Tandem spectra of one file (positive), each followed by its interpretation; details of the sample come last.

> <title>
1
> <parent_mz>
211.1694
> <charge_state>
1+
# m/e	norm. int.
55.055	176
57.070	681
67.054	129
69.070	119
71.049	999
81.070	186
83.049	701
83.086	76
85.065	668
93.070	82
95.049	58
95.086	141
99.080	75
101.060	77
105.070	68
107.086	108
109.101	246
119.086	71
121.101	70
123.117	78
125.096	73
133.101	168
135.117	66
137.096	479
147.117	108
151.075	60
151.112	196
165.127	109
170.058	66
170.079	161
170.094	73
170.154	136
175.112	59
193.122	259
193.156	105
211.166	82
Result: Ion formula C13H23O2+; adduct and structure open. Observed at 4.4 min.
Peak assignments: 55.055: C4H7+ | 57.070: C4H9+ | 67.054: C5H7+ | 69.070: C5H9+ | 71.049: C4H7O+ | 81.070: C6H9+ | 83.049: C5H7O+ | 83.086: C6H11+ | 85.065: C5H9O+ | 93.070: C7H9+ | 95.049: C6H7O+ | 95.086: C7H11+ | 99.080: C6H11O+ | 101.060: C5H9O2+ | 105.070: C8H9+ | 107.086: C8H11+ | 109.101: C8H13+ | 125.096: C8H13O+ (loss of C5H10O) | 137.096: C9H13O+ (loss of C4H10O) | 151.112: C10H15O+ (loss of C3H8O) | 165.127: C11H17O+ (loss of C2H6O)

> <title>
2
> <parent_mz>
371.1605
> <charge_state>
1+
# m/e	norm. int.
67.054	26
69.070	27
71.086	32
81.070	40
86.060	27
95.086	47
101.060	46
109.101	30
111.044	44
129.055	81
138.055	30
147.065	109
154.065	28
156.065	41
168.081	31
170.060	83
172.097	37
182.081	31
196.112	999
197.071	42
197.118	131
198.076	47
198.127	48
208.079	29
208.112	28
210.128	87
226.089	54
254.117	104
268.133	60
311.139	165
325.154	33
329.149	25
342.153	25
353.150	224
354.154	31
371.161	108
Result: Ion C20H23N2O5+, likely [M+H]+ of C20H22N2O5; structure open. Observed at 4.4 min.
Peak assignments: 81.070: C6H9+ | 95.086: C7H11+ | 101.060: C5H9O2+ | 111.044: C6H7O2+ | 129.055: C6H9O3+ | 147.065: C6H11O4+ | 156.065: C7H10NO3+ | 170.060: C11H8NO+ | 196.112: C14H14N+ | 197.071: C12H9N2O+ | 198.076: C9H12NO4+ | 198.127: C14H16N+ | 210.128: C15H16N+ | 254.117: C16H16NO2+ | 268.133: C17H18NO2+ | 311.139: C18H19N2O3+ (loss of C2H4O2) | 353.150: C20H21N2O4+ (loss of H2O) | 371.161: precursor

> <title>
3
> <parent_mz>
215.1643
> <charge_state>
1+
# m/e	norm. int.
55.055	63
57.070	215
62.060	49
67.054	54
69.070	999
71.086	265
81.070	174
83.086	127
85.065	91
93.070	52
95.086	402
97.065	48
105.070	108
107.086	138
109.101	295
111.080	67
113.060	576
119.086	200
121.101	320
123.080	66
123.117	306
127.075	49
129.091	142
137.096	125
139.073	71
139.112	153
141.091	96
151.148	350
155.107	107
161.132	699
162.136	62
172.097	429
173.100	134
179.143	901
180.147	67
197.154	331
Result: Ion C12H23O3+, likely [M+H]+ of C12H22O3; structure open. Observed at 4.4 min.
Peak assignments: 55.055: C4H7+ | 57.070: C4H9+ | 67.054: C5H7+ | 69.070: C5H9+ | 71.086: C5H11+ | 81.070: C6H9+ | 83.086: C6H11+ | 85.065: C5H9O+ | 93.070: C7H9+ | 95.086: C7H11+ | 97.065: C6H9O+ | 105.070: C8H9+ | 107.086: C8H11+ | 109.101: C8H13+ | 111.080: C7H11O+ | 113.060: C6H9O2+ | 119.086: C9H11+ (loss of C3H12O3) | 127.075: C7H11O2+ (loss of C5H12O) | 129.091: C7H13O2+ (loss of C5H10O) | 137.096: C9H13O+ (loss of C3H10O2) | 139.112: C9H15O+ (loss of C3H8O2) | 141.091: C8H13O2+ (loss of C4H10O) | 151.148: C11H19+ (loss of CH2O2 + H2O) | 155.107: C9H15O2+ (loss of C3H8O) | 161.132: C12H17+ (loss of 3 H2O) | 179.143: C12H19O+ (loss of 2 H2O) | 197.154: C12H21O2+ (loss of H2O)

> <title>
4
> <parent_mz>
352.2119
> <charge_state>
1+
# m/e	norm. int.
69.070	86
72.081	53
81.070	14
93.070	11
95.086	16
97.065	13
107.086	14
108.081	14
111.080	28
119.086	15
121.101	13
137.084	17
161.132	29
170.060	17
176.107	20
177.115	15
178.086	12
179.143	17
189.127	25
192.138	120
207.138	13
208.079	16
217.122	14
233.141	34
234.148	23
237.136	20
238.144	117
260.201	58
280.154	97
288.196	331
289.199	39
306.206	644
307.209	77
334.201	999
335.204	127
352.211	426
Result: Ion C19H30NO5+, likely [M+H]+ of C19H29NO5; structure open. Observed at 4.4 min.
Peak assignments: 69.070: C5H9+ | 72.081: C4H10N+ | 192.138: C12H18NO+ | 238.144: C13H20NO3+ | 260.201: C17H26NO+ (loss of C2H4O4) | 280.154: C15H22NO4+ (loss of C4H8O) | 288.196: C18H26NO2+ (loss of CH2O2 + H2O) | 306.206: C18H28NO3+ (loss of CH2O2) | 334.201: C19H28NO4+ (loss of H2O) | 352.211: precursor

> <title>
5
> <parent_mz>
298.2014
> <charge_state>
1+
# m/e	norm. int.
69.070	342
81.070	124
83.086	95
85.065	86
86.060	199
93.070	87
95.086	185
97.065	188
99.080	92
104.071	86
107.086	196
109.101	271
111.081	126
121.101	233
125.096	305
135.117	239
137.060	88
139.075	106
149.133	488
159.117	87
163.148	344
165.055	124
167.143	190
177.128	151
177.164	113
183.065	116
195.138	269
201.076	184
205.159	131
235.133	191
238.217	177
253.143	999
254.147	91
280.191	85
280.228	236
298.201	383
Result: Ion formula C16H28NO4+; adduct and structure open. Observed at 4.5 min.
Peak assignments: 69.070: C5H9+ | 81.070: C6H9+ | 83.086: C6H11+ | 85.065: C5H9O+ | 93.070: C7H9+ | 95.086: C7H11+ | 97.065: C6H9O+ | 99.080: C6H11O+ | 107.086: C8H11+ | 109.101: C8H13+ | 111.081: C7H11O+ | 125.096: C8H13O+ | 137.060: C8H9O2+ | 139.075: C8H11O2+ | 149.133: C11H17+ | 159.117: C12H15+ | 163.148: C12H19+ | 167.143: C11H19O+ | 177.128: C12H17O+ | 177.164: C13H21+ | 183.065: C9H11O4+ | 195.138: C12H19O2+ | 205.159: C14H21O+ (loss of C2H7NO3) | 235.133: C14H19O3+ (loss of C2H9NO) | 253.143: C14H21O4+ (loss of C2H7N) | 280.191: C16H26NO3+ (loss of H2O) | 298.201: precursor

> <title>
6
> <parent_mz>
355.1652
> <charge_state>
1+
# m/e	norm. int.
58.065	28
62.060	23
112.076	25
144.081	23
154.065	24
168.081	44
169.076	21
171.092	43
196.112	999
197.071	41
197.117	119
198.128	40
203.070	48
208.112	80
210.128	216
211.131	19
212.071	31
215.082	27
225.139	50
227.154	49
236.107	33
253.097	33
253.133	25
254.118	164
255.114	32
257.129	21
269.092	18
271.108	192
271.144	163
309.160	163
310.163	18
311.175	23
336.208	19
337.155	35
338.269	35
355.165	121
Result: Ion C20H23N2O4+, likely [M+H]+ of C20H22N2O4; structure open. Observed at 4.5 min.
Peak assignments: 168.081: C12H10N+ | 171.092: C11H11N2+ | 196.112: C14H14N+ | 197.071: C12H9N2O+ | 198.128: C14H16N+ | 203.070: C12H11O3+ | 208.112: C15H14N+ | 210.128: C15H16N+ | 225.139: C15H17N2+ | 227.154: C15H19N2+ | 254.118: C16H16NO2+ | 271.108: C15H15N2O3+ (loss of C5H8O) | 271.144: C16H19N2O2+ (loss of C4H4O2) | 309.160: C19H21N2O2+ (loss of CH2O2) | 355.165: precursor

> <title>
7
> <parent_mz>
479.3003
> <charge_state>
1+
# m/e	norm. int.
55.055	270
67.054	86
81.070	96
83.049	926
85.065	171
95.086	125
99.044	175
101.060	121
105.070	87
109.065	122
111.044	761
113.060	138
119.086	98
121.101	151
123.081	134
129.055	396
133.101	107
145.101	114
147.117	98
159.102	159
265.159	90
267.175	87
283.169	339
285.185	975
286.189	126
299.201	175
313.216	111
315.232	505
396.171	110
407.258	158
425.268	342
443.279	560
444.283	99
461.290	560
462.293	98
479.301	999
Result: Ion formula C27H43O7+; adduct and structure open. Observed at 4.5 min.
Peak assignments: 55.055: C4H7+ | 67.054: C5H7+ | 81.070: C6H9+ | 83.049: C5H7O+ | 85.065: C5H9O+ | 95.086: C7H11+ | 99.044: C5H7O2+ | 101.060: C5H9O2+ | 105.070: C8H9+ | 109.065: C7H9O+ | 111.044: C6H7O2+ | 113.060: C6H9O2+ | 119.086: C9H11+ | 123.081: C8H11O+ | 129.055: C6H9O3+ | 145.101: C11H13+ | 159.102: C8H15O3+ | 285.185: C19H25O2+ | 299.201: C20H27O2+ | 313.216: C21H29O2+ | 315.232: C21H31O2+ | 407.258: C27H35O3+ (loss of H8O4) | 425.268: C27H37O4+ (loss of 3 H2O) | 443.279: C27H39O5+ (loss of 2 H2O) | 461.290: C27H41O6+ (loss of H2O) | 479.301: precursor

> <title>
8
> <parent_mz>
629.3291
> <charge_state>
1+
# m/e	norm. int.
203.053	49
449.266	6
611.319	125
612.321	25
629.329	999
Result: Ion formula C33H50NaO10+; adduct and structure open. Observed at 4.6 min.
Peak assignments: 203.053: C6H12NaO6+ | 449.266: C27H38NaO4+ | 611.319: C33H48NaO9+ (loss of H2O) | 629.329: precursor

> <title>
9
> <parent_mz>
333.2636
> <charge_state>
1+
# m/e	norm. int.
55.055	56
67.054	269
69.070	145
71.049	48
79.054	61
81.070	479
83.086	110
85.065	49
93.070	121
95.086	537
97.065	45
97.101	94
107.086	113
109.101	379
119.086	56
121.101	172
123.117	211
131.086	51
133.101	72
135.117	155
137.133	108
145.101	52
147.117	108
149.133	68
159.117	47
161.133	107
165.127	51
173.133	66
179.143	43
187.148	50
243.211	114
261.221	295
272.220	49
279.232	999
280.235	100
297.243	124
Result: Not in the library, but it fragments like 13,14-dihydro Prostaglandin F1-alpha (CCCCCC(O)CCC1C(O)CC(O)C1CCCCCCC(=O)O) offset by -26.0157 = -C2H2. (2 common, 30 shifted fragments) Formula C18H36O5, [M+H]+. Most simply C2H2 fewer, position undetermined. Treat the relationship as a lead only. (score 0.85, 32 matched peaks). Observed at 4.6 min.
Peak assignments: 55.055: C4H7+ | 67.054: C5H7+ | 69.070: C5H9+ | 79.054: C6H7+ | 81.070: C6H9+ | 83.086: C6H11+ | 93.070: C7H9+ | 95.086: C7H11+ | 97.101: C7H13+ | 107.086: C8H11+ | 109.101: C8H13+ | 119.086: C9H11+ | 131.086: C10H11+ | 137.133: C10H17+ | 145.101: C11H13+ | 149.133: C11H17+ | 159.117: C12H15+ | 161.133: C12H17+ | 173.133: C13H17+ | 243.211: C18H27+ (loss of H10O5) | 261.221: C18H29O+ (loss of H8O4) | 279.232: C18H31O2+ (loss of 3 H2O) | 297.243: C18H33O3+ (loss of 2 H2O)

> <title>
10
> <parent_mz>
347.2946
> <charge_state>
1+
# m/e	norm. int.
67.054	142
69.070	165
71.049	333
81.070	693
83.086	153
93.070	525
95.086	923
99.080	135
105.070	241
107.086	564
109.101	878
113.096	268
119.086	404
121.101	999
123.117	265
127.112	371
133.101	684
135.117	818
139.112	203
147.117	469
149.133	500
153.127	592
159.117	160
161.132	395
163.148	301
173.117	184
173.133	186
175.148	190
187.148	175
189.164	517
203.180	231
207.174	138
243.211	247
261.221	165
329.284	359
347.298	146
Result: Ion formula C23H39O2+; adduct and structure open. Observed at 4.6 min.
Peak assignments: 67.054: C5H7+ | 69.070: C5H9+ | 71.049: C4H7O+ | 81.070: C6H9+ | 83.086: C6H11+ | 93.070: C7H9+ | 95.086: C7H11+ | 99.080: C6H11O+ | 105.070: C8H9+ | 107.086: C8H11+ | 109.101: C8H13+ | 113.096: C7H13O+ | 119.086: C9H11+ | 127.112: C8H15O+ | 139.112: C9H15O+ | 149.133: C11H17+ | 153.127: C10H17O+ | 159.117: C12H15+ | 161.132: C12H17+ | 163.148: C12H19+ | 173.133: C13H17+ | 175.148: C13H19+ | 187.148: C14H19+ | 189.164: C14H21+ | 203.180: C15H23+ | 207.174: C14H23O+ | 243.211: C18H27+ | 261.221: C18H29O+ (loss of C5H10O) | 329.284: C23H37O+ (loss of H2O) | 347.298: precursor

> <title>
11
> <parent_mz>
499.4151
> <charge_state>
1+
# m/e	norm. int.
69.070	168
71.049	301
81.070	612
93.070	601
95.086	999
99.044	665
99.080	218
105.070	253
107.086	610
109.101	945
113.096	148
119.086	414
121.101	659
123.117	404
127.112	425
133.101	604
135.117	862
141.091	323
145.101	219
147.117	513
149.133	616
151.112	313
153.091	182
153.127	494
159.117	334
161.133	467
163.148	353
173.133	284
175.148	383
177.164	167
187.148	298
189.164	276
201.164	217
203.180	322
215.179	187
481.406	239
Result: Level 3: related to the [M+H-H2O]+ ion of Protopanaxadiol, CC(C)=CCCC(C)(O)C1CCC2(C)C1C(O)CC1C3(C)CCC(O)C(C)(C)C3CCC12C, with +C3H4O (+56.0262 Da). 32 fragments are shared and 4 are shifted. Ion formula C33H55O3+. The scaffold is a hypothesis. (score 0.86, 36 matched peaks). Observed at 4.6 min.
Peak assignments: 69.070: C5H9+ | 81.070: C6H9+ | 93.070: C7H9+ | 95.086: C7H11+ | 99.080: C6H11O+ | 105.070: C8H9+ | 107.086: C8H11+ | 109.101: C8H13+ | 113.096: C7H13O+ | 119.086: C9H11+ | 127.112: C8H15O+ | 145.101: C11H13+ | 149.133: C11H17+ | 151.112: C10H15O+ | 153.127: C10H17O+ | 159.117: C12H15+ | 161.133: C12H17+ | 163.148: C12H19+ | 173.133: C13H17+ | 175.148: C13H19+ | 177.164: C13H21+ | 187.148: C14H19+ | 189.164: C14H21+ | 201.164: C15H21+ | 203.180: C15H23+ | 215.179: C16H23+

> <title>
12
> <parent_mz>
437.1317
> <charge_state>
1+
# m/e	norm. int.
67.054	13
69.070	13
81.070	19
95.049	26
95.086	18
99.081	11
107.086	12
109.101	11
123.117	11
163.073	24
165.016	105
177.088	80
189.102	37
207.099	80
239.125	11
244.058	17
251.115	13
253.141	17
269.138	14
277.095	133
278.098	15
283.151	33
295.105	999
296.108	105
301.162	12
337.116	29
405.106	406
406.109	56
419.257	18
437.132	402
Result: Ion C21H22N2NaO7+, likely [M+Na]+ of C21H22N2O7; structure open. Observed at 4.6 min.
Peak assignments: 165.016: C6H6NaO4+ | 177.088: C9H14NaO2+ | 207.099: C10H16NaO3+ | 277.095: C15H14N2NaO2+ | 295.105: C15H16N2NaO3+ | 405.106: C20H18N2NaO6+ (loss of CH4O) | 437.132: precursor

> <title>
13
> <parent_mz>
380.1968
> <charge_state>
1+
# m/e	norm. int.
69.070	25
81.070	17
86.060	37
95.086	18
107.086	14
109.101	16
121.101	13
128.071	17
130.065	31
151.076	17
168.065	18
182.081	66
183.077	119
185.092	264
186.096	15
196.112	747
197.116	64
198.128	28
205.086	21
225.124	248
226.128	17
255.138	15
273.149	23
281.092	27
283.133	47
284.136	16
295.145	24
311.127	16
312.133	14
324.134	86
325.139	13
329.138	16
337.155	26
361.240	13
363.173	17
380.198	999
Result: Ion C22H26N3O3+, likely [M+H]+ of C22H25N3O3; structure open. Observed at 4.6 min.
Peak assignments: 86.060: C4H8NO+ | 130.065: C9H8N+ | 182.081: C9H12NO3+ | 183.077: C8H11N2O3+ | 185.092: C8H13N2O3+ | 196.112: C14H14N+ | 225.124: C11H17N2O3+ | 283.133: C18H19O3+ (loss of C4H7N3) | 324.134: C18H18N3O3+ (loss of C4H8) | 380.198: precursor

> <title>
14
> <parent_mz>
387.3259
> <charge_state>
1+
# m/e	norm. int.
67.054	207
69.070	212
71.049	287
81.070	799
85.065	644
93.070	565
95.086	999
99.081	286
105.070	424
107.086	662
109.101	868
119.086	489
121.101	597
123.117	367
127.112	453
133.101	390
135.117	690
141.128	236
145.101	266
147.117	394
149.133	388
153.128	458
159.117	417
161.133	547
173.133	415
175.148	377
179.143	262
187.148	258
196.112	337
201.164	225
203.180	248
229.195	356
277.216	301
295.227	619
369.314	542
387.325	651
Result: Ion formula C26H43O2+; adduct and structure open. Observed at 4.7 min.
Peak assignments: 67.054: C5H7+ | 69.070: C5H9+ | 71.049: C4H7O+ | 81.070: C6H9+ | 85.065: C5H9O+ | 93.070: C7H9+ | 95.086: C7H11+ | 99.081: C6H11O+ | 105.070: C8H9+ | 107.086: C8H11+ | 109.101: C8H13+ | 119.086: C9H11+ | 127.112: C8H15O+ | 141.128: C9H17O+ | 145.101: C11H13+ | 149.133: C11H17+ | 153.128: C10H17O+ | 159.117: C12H15+ | 161.133: C12H17+ | 173.133: C13H17+ | 175.148: C13H19+ | 179.143: C12H19O+ | 187.148: C14H19+ | 201.164: C15H21+ | 203.180: C15H23+ | 229.195: C17H25+ | 277.216: C18H29O2+ | 369.314: C26H41O+ (loss of H2O) | 387.325: precursor

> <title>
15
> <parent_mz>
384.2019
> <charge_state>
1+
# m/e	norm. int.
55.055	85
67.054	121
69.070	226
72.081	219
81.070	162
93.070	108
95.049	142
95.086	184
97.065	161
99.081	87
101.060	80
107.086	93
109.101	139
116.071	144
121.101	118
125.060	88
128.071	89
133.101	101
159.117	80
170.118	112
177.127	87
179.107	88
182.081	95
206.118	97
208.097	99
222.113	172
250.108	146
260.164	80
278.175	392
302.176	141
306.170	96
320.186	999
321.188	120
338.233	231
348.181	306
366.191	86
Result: Best ion formula, uncertain: C19H30NO7+. Observed at 4.7 min.
Peak assignments: 55.055: C4H7+ | 67.054: C5H7+ | 69.070: C5H9+ | 72.081: C4H10N+ | 81.070: C6H9+ | 93.070: C7H9+ | 95.049: C6H7O+ | 95.086: C7H11+ | 97.065: C6H9O+ | 99.081: C6H11O+ | 101.060: C5H9O2+ | 107.086: C8H11+ | 109.101: C8H13+ | 116.071: C5H10NO2+ | 125.060: C7H9O2+ | 128.071: C6H10NO2+ | 159.117: C12H15+ | 170.118: C9H16NO2+ | 177.127: C12H17O+ | 179.107: C11H15O2+ | 182.081: C9H12NO3+ | 206.118: C12H16NO2+ | 208.097: C11H14NO3+ | 222.113: C12H16NO3+ | 250.108: C13H16NO4+ | 260.164: C16H22NO2+ | 278.175: C16H24NO3+ | 302.176: C18H24NO3+ (loss of CH6O4) | 306.170: C17H24NO4+ (loss of C2H6O3) | 320.186: C18H26NO4+ (loss of CH2O2 + H2O) | 348.181: C19H26NO5+ (loss of 2 H2O) | 366.191: C19H28NO6+ (loss of H2O)

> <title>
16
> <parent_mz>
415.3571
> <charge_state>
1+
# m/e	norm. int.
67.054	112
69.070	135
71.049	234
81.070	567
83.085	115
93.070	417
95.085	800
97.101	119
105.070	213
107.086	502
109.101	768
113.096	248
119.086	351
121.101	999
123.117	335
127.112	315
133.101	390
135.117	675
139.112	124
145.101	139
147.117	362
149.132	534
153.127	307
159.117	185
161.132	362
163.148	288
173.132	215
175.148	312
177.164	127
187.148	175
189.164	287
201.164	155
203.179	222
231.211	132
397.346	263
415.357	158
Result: Level 3: related to the [M+H-H2O]+ ion of 24(S)-hydroxycholesterol, CC(C)C(O)CCC(C)C1CCC2C3CC=C4CC(O)CCC4(C)C3CCC12C, with +CH2O (+30.0106 Da). 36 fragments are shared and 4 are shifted. That gives C28H47O2+. Observed at 4.8 min.
Peak assignments: 67.054: C5H7+ | 69.070: C5H9+ | 71.049: C4H7O+ | 81.070: C6H9+ | 83.085: C6H11+ | 93.070: C7H9+ | 95.085: C7H11+ | 97.101: C7H13+ | 105.070: C8H9+ | 107.086: C8H11+ | 109.101: C8H13+ | 113.096: C7H13O+ | 119.086: C9H11+ | 127.112: C8H15O+ | 139.112: C9H15O+ | 145.101: C11H13+ | 149.132: C11H17+ | 153.127: C10H17O+ | 159.117: C12H15+ | 161.132: C12H17+ | 163.148: C12H19+ | 173.132: C13H17+ | 175.148: C13H19+ | 177.164: C13H21+ | 187.148: C14H19+ | 189.164: C14H21+ | 201.164: C15H21+ | 203.179: C15H23+ | 231.211: C17H27+ | 397.346: C28H45O+ (loss of H2O) | 415.357: precursor

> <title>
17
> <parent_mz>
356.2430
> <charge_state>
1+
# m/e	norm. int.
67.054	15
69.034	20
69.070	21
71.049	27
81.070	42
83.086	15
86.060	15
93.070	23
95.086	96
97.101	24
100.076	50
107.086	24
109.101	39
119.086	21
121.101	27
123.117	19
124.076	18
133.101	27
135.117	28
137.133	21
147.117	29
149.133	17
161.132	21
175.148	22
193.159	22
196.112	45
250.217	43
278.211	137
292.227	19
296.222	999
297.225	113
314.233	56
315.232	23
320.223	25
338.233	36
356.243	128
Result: Ion C19H34NO5+, likely [M+H]+ of C19H33NO5; structure open. Observed at 4.8 min.
Peak assignments: 81.070: C6H9+ | 95.086: C7H11+ | 100.076: C5H10NO+ | 250.217: C16H28NO+ | 278.211: C17H28NO2+ (loss of C2H6O3) | 296.222: C17H30NO3+ (loss of C2H4O2) | 314.233: C17H32NO4+ (loss of C2H2O) | 356.243: precursor

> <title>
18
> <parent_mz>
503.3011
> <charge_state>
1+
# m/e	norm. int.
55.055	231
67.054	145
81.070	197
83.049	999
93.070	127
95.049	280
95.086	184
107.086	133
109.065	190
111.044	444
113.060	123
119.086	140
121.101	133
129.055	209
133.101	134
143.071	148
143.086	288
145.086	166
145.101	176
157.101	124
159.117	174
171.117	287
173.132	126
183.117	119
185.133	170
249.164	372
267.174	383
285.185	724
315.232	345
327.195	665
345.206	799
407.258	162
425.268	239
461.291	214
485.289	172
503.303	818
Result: Ion formula C29H43O7+; adduct and structure open. Observed at 4.8 min.
Peak assignments: 55.055: C4H7+ | 67.054: C5H7+ | 81.070: C6H9+ | 83.049: C5H7O+ | 93.070: C7H9+ | 95.049: C6H7O+ | 95.086: C7H11+ | 107.086: C8H11+ | 109.065: C7H9O+ | 111.044: C6H7O2+ | 113.060: C6H9O2+ | 119.086: C9H11+ | 129.055: C6H9O3+ | 143.071: C7H11O3+ | 143.086: C11H11+ | 145.086: C7H13O3+ | 145.101: C11H13+ | 157.101: C12H13+ | 159.117: C12H15+ | 171.117: C13H15+ | 173.132: C13H17+ | 183.117: C14H15+ | 185.133: C14H17+ | 249.164: C19H21+ | 267.174: C19H23O+ | 285.185: C19H25O2+ | 315.232: C21H31O2+ | 327.195: C21H27O3+ | 345.206: C21H29O4+ | 407.258: C27H35O3+ (loss of C2H8O4) | 425.268: C27H37O4+ (loss of C2H6O3) | 461.291: C27H41O6+ (loss of C2H2O) | 485.289: C29H41O6+ (loss of H2O) | 503.303: precursor

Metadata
Species: Alternaria
MS platform: Q Exactive
Run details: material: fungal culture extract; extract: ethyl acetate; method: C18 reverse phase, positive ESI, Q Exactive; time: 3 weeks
Project: Chemical and Genetic Fungal Diversity
Keywords: LCMS, ALTERNARIA
